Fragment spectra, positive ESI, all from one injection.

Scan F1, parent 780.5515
strong (>30%): 86.097 [C5H12N+] 184.073 780.550 [C42H80NNaO8P+ precursor] 146.982 [C2H5NaO4P+]
medium (5-30%): 125.000 67.055 [C5H7+] 60.082 [C3H10N+] 71.074 57.071 [C4H9+] 81.071 [C6H9+]
What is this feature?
Lipid PC 34:2 (C42H80NO8P, [M+Na]+); chains and positions are not fixed. This ion alone may not settle the call. Retention 825 s.

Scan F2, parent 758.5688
strong (>30%): 184.073 [C5H15NO4P+] 86.097 [C5H12N+]
medium (5-30%): 125.000 [C2H6O4P+] 758.570 [C42H81NO8P+ precursor] 60.082 [C3H10N+] 71.074
weak (<5%): 98.985 104.107
Annotation?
Lipid: PC 34:2 (C42H80NO8P, [M+H]+). Retention 827 s.

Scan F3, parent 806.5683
strong (>30%): 184.073 [C5H15NO4P+] 86.097 [C5H12N+]
medium (5-30%): 125.000 [C2H6O4P+] 60.082 [C3H10N+] 806.568 [C46H81NO8P+ precursor] 71.074
weak (<5%): 104.108 98.985 56.050
What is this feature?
phosphatidylcholine; PC 38:6; C46H80NO8P; [M+H]+. Retention 828 s.

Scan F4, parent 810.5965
strong (>30%): 184.073 [C5H15NO4P+] 86.097 [C5H12N+] 125.000 [C2H6O4P+]
medium (5-30%): 60.082 [C3H10N+] 71.074 810.596 [C46H85NO8P+ precursor] 185.077 104.108 [C5H14NO+] 87.100 98.985 [H4O4P+]
Annotation?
Level 3: PC 38:4 | C46H84NO8P | [M+H]+. Retention 829 s.

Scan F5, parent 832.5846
strong (>30%): 184.074 [C5H15NO4P+] 86.097 [C5H12N+]
medium (5-30%): 125.000 [C2H6O4P+] 60.082 [C3H10N+] 832.584 [C48H83NO8P+ precursor] 71.074
weak (<5%): 98.985 104.108 146.982
Best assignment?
Lipid PC 40:7 (C48H82NO8P, [M+H]+); chains and positions are not fixed. Retention 831 s.

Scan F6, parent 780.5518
strong (>30%): 86.097 [C5H12N+] 184.074 146.982 [C2H5NaO4P+] 780.552 [C42H80NNaO8P+ precursor]
medium (5-30%): 125.000 81.071 [C6H9+] 57.071 [C4H9+] 67.055 [C5H7+] 60.082 [C3H10N+] 95.086 [C7H11+]
Which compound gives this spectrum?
Lipid PC 34:2 (C42H80NO8P, [M+Na]+); chains and positions are not fixed. This ion alone may not settle the call. Retention 831 s.

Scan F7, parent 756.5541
strong (>30%): 184.074 [C5H15NO4P+] 86.097 [C5H12N+]
medium (5-30%): 125.000 [C2H6O4P+] 756.555 [C42H79NO8P+ precursor] 60.082 [C3H10N+] 71.074
weak (<5%): 98.985 104.108 56.050
Annotation?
Fragments are those of a phosphatidylcholine. Mass fits PC 34:3, C42H78NO8P, as [M+H]+. Retention 832 s.

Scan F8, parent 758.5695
strong (>30%): 184.074 [C5H15NO4P+] 86.097 [C5H12N+]
medium (5-30%): 125.000 [C2H6O4P+] 60.082 [C3H10N+] 758.571 [C42H81NO8P+ precursor] 71.074
weak (<5%): 104.107 98.985
Annotation?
phosphatidylcholine; PC 34:2; C42H80NO8P; [M+H]+. Sum composition; the individual chains are not resolved. Retention 833 s.

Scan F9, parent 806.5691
strong (>30%): 184.074 [C5H15NO4P+] 86.097 [C5H12N+]
medium (5-30%): 125.000 [C2H6O4P+] 60.082 [C3H10N+] 806.569 [C46H81NO8P+ precursor] 71.074
weak (<5%): 98.985 104.108 146.982
Annotation?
Lipid PC 38:6 (C46H80NO8P, [M+H]+); chains and positions are not fixed. Retention 835 s.

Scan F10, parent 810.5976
strong (>30%): 184.074 [C5H15NO4P+] 86.097 [C5H12N+] 125.000 [C2H6O4P+]
medium (5-30%): 60.082 [C3H10N+] 71.074 810.601 [C46H85NO8P+ precursor] 185.077 104.107 [C5H14NO+] 87.100 67.055 [C5H7+]
What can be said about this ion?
Lipid: PC 38:4 (C46H84NO8P, [M+H]+). Sum composition; the individual chains are not resolved. Retention 835 s.

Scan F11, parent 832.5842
strong (>30%): 184.074 86.097 [C5H12N+] 125.000
medium (5-30%): 60.082 [C3H10N+] 832.585 [C46H84NNaO8P+ precursor] 71.074 146.982 [C2H5NaO4P+]
weak (<5%): 98.985 104.108 67.055
Best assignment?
Composition C46H84NNaO8P+; not identified further. Likely class: Glycerophospholipids. This ion alone may not settle the call. Retention 837 s.

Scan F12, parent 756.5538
strong (>30%): 184.074 [C5H15NO4P+] 86.097 [C5H12N+]
medium (5-30%): 125.000 [C2H6O4P+] 756.554 [C42H79NO8P+ precursor] 60.082 [C3H10N+] 71.074
weak (<5%): 57.071 [C4H9+] 104.107 98.985 95.086
Identity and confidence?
phosphatidylcholine; PC 34:3; C42H78NO8P; [M+H]+. Retention 838 s.

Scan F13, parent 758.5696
strong (>30%): 184.074 [C5H15NO4P+] 86.097 [C5H12N+]
medium (5-30%): 125.000 [C2H6O4P+] 60.082 [C3H10N+] 758.571 [C42H81NO8P+ precursor] 71.074
weak (<5%): 104.107 [C5H14NO+] 98.985
Best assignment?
[M+H]+ of PC 34:2, C42H80NO8P (rule-based lipid annotation). Sum composition; the individual chains are not resolved. Retention 839 s.

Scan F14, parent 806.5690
strong (>30%): 184.074 [C5H15NO4P+] 86.097 [C5H12N+]
medium (5-30%): 125.000 [C2H6O4P+] 60.082 [C3H10N+] 806.572 [C46H81NO8P+ precursor] 71.074
weak (<5%): 98.985 [H4O4P+] 104.108 146.982 56.050
Annotation?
Lipid PC 38:6 (C46H80NO8P, [M+H]+); chains and positions are not fixed. Retention 841 s.

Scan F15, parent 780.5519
strong (>30%): 86.097 [C5H12N+] 146.982 [C2H5NaO4P+] 780.553 [C42H80NNaO8P+ precursor] 184.074 67.055 [C5H7+]
medium (5-30%): 57.071 [C4H9+] 81.071 [C6H9+] 95.086 [C7H11+] 71.074 125.000
What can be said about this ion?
Lipid PC 34:2 (C42H80NO8P, [M+Na]+); chains and positions are not fixed. This ion alone may not settle the call. Retention 842 s.

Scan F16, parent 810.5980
strong (>30%): 184.074 [C5H15NO4P+] 86.097 [C5H12N+] 125.000 [C2H6O4P+]
medium (5-30%): 60.082 [C3H10N+] 71.074 810.605 [C46H85NO8P+ precursor] 185.078 104.108 [C5H14NO+] 87.100 98.985 [H4O4P+]
Identity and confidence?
Likely formula C46H84NO8P ([M+H]+, ion C46H85NO8P+). Likely class: Glycerophospholipids. Retention 843 s.

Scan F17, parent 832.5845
strong (>30%): 184.074 86.097 [C5H12N+]
medium (5-30%): 125.000 60.082 [C3H10N+] 832.583 [C46H84NNaO8P+ precursor] 146.982 [C2H5NaO4P+] 71.074
weak (<5%): 98.985 67.055 55.055
Which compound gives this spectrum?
Composition C46H84NNaO8P+; not identified further. Likely class: Glycerophospholipids. This ion alone may not settle the call. Retention 844 s.

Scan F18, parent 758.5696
strong (>30%): 184.074 [C5H15NO4P+] 86.097 [C5H12N+] 125.000 [C2H6O4P+]
medium (5-30%): 758.570 [C42H81NO8P+ precursor] 60.082 [C3H10N+] 71.074
weak (<5%): 98.985 [H4O4P+] 104.107 56.050
What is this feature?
Fragments are those of a phosphatidylcholine. Mass fits PC 34:2, C42H80NO8P, as [M+H]+. Only the total of carbons and double bonds is known. Retention 844 s.

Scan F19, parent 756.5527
strong (>30%): 184.074 [C5H15NO4P+] 86.097 [C5H12N+] 756.553 [C42H79NO8P+ precursor]
medium (5-30%): 125.000 [C2H6O4P+] 60.082 [C3H10N+] 146.982 71.074 57.071 [C4H9+]
weak (<5%): 95.086 [C7H11+] 71.086
What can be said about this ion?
Lipid PC 34:3 (C42H78NO8P, [M+H]+); chains and positions are not fixed. Retention 845 s.

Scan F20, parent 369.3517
strong (>30%): 369.352 [C27H45+ precursor] 81.071 [C6H9+] 95.086 [C7H11+] 147.117 [C11H15+]
medium (5-30%): 67.055 [C5H7+] 109.102 [C8H13+] 69.071 [C5H9+] 161.132 [C12H17+] 107.086 [C8H11+] 55.055 [C4H7+]
Annotation?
Composition C27H45+; not identified further. Likely class: Steroids and steroid derivatives. Retention 846 s.

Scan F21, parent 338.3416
strong (>30%): 338.342 [C22H44NO+ precursor] 69.071 [C5H9+] 57.071 [C4H9+] 55.055 [C4H7+]
medium (5-30%): 83.086 [C6H11+] 81.071 [C6H9+] 321.314 71.086 [C5H11+] 95.086 [C7H11+] 97.102 [C7H13+]
What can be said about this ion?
Likely formula C22H43NO ([M+H]+, ion C22H44NO+). Likely class: Fatty Acyls. Retention 847 s.

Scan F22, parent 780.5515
strong (>30%): 86.097 [C5H12N+] 146.982 [C2H5NaO4P+] 780.552 [C42H80NNaO8P+ precursor] 184.073 67.055 [C5H7+] 81.071 [C6H9+]
medium (5-30%): 57.071 [C4H9+] 95.086 [C7H11+] 71.074 71.086 [C5H11+]
What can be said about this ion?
Lipid PC 34:2 (C42H80NO8P, [M+Na]+); chains and positions are not fixed. This ion alone may not settle the call. Retention 848 s.

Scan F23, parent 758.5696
strong (>30%): 184.074 [C5H15NO4P+] 86.097 [C5H12N+] 125.000 [C2H6O4P+]
medium (5-30%): 758.570 [C42H81NO8P+ precursor] 60.082 [C3H10N+] 71.074
weak (<5%): 98.985 104.108 56.050
What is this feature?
Fragments are those of a phosphatidylcholine. Mass fits PC 34:2, C42H80NO8P, as [M+H]+. Sum composition; the individual chains are not resolved. Retention 850 s.

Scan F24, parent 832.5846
strong (>30%): 184.074 [C5H15NO4P+] 86.097 [C5H12N+] 125.000 [C2H6O4P+]
medium (5-30%): 60.082 [C3H10N+] 832.585 [C48H83NO8P+ precursor] 146.982 71.074 73.029 [C3H5O2+]
weak (<5%): 104.108 [C5H14NO+] 67.055
Best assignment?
Lipid PC 40:7 (C48H82NO8P, [M+H]+); chains and positions are not fixed. Retention 850 s.

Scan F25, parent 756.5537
strong (>30%): 184.074 [C5H15NO4P+] 86.097 [C5H12N+]
medium (5-30%): 756.553 [C42H79NO8P+ precursor] 125.000 [C2H6O4P+] 60.082 [C3H10N+]
weak (<5%): 71.074 146.982 57.071 104.108 71.086
Best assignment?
Lipid PC 34:3 (C42H78NO8P, [M+H]+); chains and positions are not fixed. Retention 851 s.

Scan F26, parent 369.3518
strong (>30%): 369.352 [C27H45+ precursor] 81.071 [C6H9+] 95.086 [C7H11+] 147.117 [C11H15+]
medium (5-30%): 109.102 [C8H13+] 67.055 [C5H7+] 105.070 [C8H9+] 135.117 [C10H15+] 161.133 [C12H17+] 69.071 [C5H9+]
Best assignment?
Composition C27H45+; not identified further. Likely class: Steroids and steroid derivatives. Retention 852 s.

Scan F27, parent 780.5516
strong (>30%): 86.097 [C5H12N+] 146.982 [C2H5NaO4P+] 780.551 [C42H80NNaO8P+ precursor] 81.071 [C6H9+] 184.074 67.055 [C5H7+] 57.071 [C4H9+]
medium (5-30%): 95.086 [C7H11+] 71.086 [C5H11+] 69.071 [C5H9+]
What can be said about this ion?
Lipid PC 34:2 (C42H80NO8P, [M+Na]+); chains and positions are not fixed. This ion alone may not settle the call. Retention 854 s.

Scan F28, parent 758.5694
strong (>30%): 184.074 [C5H15NO4P+] 86.097 [C5H12N+]
medium (5-30%): 125.000 [C2H6O4P+] 60.082 [C3H10N+] 758.569 [C42H81NO8P+ precursor] 71.074
weak (<5%): 104.108 [C5H14NO+] 98.985 56.050
Annotation?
[M+H]+ of PC 34:2, C42H80NO8P (rule-based lipid annotation). Only the total of carbons and double bonds is known. Retention 856 s.

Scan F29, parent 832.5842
strong (>30%): 184.074 [C5H15NO4P+] 86.097 [C5H12N+] 125.000 [C2H6O4P+]
medium (5-30%): 60.082 [C3H10N+] 832.583 [C48H83NO8P+ precursor] 71.074 146.982
weak (<5%): 98.985 [H4O4P+] 67.055 [C5H7+] 104.108
What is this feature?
Lipid PC 40:7 (C48H82NO8P, [M+H]+); chains and positions are not fixed. Retention 856 s.

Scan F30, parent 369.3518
strong (>30%): 369.352 [C27H45+ precursor] 81.071 [C6H9+] 147.117 [C11H15+]
medium (5-30%): 95.086 [C7H11+] 135.117 [C10H15+] 109.102 [C8H13+] 67.055 [C5H7+] 161.132 [C12H17+] 69.071 [C5H9+] 83.086 [C6H11+]
What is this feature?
Composition C27H45+; not identified further. Likely class: Steroids and steroid derivatives. Retention 858 s.

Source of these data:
Organism or sample type: Mus musculus
Acquired on: Q Exactive
Preparation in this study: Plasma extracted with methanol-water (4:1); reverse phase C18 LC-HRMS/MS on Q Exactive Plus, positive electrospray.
Extract: methanol-water (4:1)
Treatment: antibiotics
Method: C18 positive, Q Exactive Plus
Health: healthy
Strain: C57Bl/6j
Material: blood plasma
Dataset: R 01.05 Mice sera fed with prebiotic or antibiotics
